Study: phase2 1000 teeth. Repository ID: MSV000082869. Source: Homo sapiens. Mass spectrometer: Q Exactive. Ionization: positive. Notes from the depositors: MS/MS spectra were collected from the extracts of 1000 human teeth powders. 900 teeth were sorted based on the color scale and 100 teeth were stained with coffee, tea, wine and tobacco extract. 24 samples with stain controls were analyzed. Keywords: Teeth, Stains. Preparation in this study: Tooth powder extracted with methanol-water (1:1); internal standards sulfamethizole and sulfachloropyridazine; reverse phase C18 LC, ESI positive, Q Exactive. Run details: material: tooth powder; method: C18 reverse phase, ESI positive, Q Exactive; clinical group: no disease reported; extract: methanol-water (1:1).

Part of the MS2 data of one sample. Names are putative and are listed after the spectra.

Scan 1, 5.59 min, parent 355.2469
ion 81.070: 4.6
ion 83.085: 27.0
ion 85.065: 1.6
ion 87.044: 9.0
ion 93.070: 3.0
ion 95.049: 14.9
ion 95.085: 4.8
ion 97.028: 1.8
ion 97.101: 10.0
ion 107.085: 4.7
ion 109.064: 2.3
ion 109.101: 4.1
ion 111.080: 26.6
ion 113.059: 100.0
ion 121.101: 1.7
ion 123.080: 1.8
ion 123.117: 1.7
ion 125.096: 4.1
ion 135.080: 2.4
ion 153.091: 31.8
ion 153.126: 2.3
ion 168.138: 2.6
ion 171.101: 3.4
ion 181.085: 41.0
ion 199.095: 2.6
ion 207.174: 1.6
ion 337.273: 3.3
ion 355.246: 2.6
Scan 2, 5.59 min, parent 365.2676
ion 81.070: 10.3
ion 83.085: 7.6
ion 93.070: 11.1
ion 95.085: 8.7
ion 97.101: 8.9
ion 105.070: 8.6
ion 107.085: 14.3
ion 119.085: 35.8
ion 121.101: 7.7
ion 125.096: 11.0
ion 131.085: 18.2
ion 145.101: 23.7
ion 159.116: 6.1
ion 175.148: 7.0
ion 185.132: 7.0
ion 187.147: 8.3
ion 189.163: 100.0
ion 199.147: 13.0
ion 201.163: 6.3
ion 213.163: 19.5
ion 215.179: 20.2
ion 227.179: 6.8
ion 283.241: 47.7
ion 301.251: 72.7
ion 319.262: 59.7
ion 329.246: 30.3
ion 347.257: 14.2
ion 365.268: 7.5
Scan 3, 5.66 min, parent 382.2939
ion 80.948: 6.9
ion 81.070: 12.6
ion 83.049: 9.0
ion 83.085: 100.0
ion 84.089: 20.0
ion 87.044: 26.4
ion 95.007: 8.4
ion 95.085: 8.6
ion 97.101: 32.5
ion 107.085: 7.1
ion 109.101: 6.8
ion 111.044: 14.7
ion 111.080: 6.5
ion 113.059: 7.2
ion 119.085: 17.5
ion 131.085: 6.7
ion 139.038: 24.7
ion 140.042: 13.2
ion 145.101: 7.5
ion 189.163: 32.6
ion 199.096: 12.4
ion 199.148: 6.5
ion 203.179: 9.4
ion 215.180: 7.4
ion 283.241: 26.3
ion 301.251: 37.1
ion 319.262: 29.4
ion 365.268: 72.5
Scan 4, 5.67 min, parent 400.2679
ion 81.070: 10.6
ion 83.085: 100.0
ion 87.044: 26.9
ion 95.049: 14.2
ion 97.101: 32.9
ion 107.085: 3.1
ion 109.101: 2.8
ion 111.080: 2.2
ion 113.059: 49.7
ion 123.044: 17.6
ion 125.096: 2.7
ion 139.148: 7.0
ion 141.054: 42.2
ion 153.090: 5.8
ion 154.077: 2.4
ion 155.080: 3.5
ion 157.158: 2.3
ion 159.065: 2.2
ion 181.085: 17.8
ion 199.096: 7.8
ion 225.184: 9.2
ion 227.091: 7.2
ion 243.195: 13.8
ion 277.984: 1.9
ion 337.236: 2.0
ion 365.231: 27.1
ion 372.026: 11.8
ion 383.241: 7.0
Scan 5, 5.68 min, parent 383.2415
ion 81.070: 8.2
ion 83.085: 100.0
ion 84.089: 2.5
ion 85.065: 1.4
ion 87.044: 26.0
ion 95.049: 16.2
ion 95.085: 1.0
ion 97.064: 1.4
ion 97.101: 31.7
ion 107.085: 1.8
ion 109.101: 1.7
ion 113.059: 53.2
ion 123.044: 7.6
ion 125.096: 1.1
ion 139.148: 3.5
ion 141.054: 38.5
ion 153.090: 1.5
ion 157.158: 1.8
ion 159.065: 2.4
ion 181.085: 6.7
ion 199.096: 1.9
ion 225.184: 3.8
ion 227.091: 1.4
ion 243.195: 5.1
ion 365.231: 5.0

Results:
1 (355.2469): Ion C20H35O5+, likely [M+H]+ of C20H34O5; structure open.
Fragment ions: m/z 81.070 C6H9+; m/z 83.085 C6H11+; m/z 87.044 C4H7O2+; m/z 95.049 C6H7O+; m/z 95.085 C7H11+; m/z 97.101 C7H13+; m/z 107.085 C8H11+; m/z 109.101 C8H13+; m/z 111.080 C7H11O+; m/z 113.059 C6H9O2+; m/z 125.096 C8H13O+; m/z 153.091 C9H13O2+; m/z 181.085 C10H13O3+; m/z 355.246 C20H35O5+ precursor
2 (365.2676): Ion C22H37O4+, likely [M+H]+ of C22H36O4; structure open.
Fragment ions: m/z 81.070 C6H9+; m/z 83.085 C6H11+; m/z 93.070 C7H9+; m/z 95.085 C7H11+; m/z 97.101 C7H13+; m/z 105.070 C8H9+; m/z 107.085 C8H11+; m/z 119.085 C9H11+; m/z 121.101 C9H13+; m/z 125.096 C8H13O+; m/z 131.085 C10H11+; m/z 145.101 C11H13+; m/z 159.116 C12H15+; m/z 175.148 C13H19+; m/z 185.132 C14H17+; m/z 187.147 C14H19+; m/z 189.163 C14H21+; m/z 199.147 C15H19+; m/z 201.163 C15H21+; m/z 215.179 C16H23+; m/z 283.241 C21H31+ loss of CH6O4; m/z 301.251 C21H33O+ loss of CH2O2 + H2O; m/z 319.262 C21H35O2+ loss of CH2O2; m/z 329.246 C22H33O2+ loss of 2 H2O; m/z 347.257 C22H35O3+ loss of H2O; m/z 365.268 C22H37O4+ precursor
3 (382.2939): Composition C22H40NO4+; not identified further.
Fragment ions: m/z 81.070 C6H9+; m/z 83.049 C5H7O+; m/z 83.085 C6H11+; m/z 87.044 C4H7O2+; m/z 95.085 C7H11+; m/z 97.101 C7H13+; m/z 107.085 C8H11+; m/z 109.101 C8H13+; m/z 111.044 C6H7O2+; m/z 111.080 C7H11O+; m/z 113.059 C6H9O2+; m/z 119.085 C9H11+; m/z 131.085 C10H11+; m/z 139.038 C7H7O3+; m/z 145.101 C11H13+; m/z 189.163 C14H21+; m/z 199.096 C10H15O4+; m/z 199.148 C15H19+; m/z 203.179 C15H23+; m/z 283.241 C21H31+ loss of CH9NO4; m/z 301.251 C21H33O+ loss of CH7NO3; m/z 319.262 C21H35O2+ loss of CH5NO2; m/z 365.268 C22H37O4+ loss of NH3
4 (400.2679): Ion C21H38NO6+, likely [M+NH4]+ of C21H34O6; structure open.
Fragment ions: m/z 81.070 C6H9+; m/z 83.085 C6H11+; m/z 87.044 C4H7O2+; m/z 95.049 C6H7O+; m/z 97.101 C7H13+; m/z 113.059 C6H9O2+; m/z 123.044 C7H7O2+; m/z 139.148 C10H19+; m/z 141.054 C7H9O3+; m/z 153.090 C9H13O2+; m/z 181.085 C10H13O3+; m/z 199.096 C10H15O4+; m/z 225.184 C14H25O2+; m/z 227.091 C11H15O5+; m/z 243.195 C14H27O3+; m/z 365.231 C21H33O5+ loss of H2O + NH3; m/z 383.241 C21H35O6+ loss of NH3
5 (383.2415): Tentative composition C21H35O6+.
Fragment ions: m/z 81.070 C6H9+; m/z 83.085 C6H11+; m/z 87.044 C4H7O2+; m/z 95.049 C6H7O+; m/z 97.101 C7H13+; m/z 113.059 C6H9O2+; m/z 123.044 C7H7O2+; m/z 141.054 C7H9O3+; m/z 181.085 C10H13O3+; m/z 243.195 C14H27O3+; m/z 365.231 C21H33O5+ loss of H2O
